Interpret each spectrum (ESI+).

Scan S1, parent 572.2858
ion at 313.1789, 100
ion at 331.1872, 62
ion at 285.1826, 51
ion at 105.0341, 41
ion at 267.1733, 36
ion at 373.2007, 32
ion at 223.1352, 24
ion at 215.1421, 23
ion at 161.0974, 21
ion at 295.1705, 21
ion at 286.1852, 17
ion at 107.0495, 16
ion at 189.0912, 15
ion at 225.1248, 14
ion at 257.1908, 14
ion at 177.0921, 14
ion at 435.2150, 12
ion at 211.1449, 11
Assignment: The ion is C31H42NO9+. Elutes at 376 s.

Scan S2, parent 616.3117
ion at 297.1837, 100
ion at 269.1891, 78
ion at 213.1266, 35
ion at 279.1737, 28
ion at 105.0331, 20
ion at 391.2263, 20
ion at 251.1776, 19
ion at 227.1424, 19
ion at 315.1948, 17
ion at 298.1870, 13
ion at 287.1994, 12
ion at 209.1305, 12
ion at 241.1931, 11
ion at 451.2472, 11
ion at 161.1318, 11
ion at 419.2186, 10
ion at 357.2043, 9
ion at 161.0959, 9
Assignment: Ion C33H46NO10+, likely [M+NH4]+ of C33H42O10; structure open. Elutes at 377 s.

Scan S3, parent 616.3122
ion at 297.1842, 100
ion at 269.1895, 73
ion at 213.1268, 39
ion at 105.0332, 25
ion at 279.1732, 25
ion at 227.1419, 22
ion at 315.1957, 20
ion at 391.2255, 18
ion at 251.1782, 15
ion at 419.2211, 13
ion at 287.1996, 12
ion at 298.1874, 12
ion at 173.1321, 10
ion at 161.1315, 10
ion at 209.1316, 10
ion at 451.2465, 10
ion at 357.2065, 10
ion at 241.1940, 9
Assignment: Ion C33H46NO10+, likely [M+NH4]+ of C33H42O10; structure open. Elutes at 376 s.

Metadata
Source given for the study: eudicotyledons
Acquired on: Maxis II q-TOF
Preparation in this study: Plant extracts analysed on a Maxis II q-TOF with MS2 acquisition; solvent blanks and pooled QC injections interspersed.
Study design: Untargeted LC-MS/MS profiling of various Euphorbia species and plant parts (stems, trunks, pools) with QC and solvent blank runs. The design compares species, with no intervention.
Data set: Various plant parts
Tags: Euphorbia, LC-MS
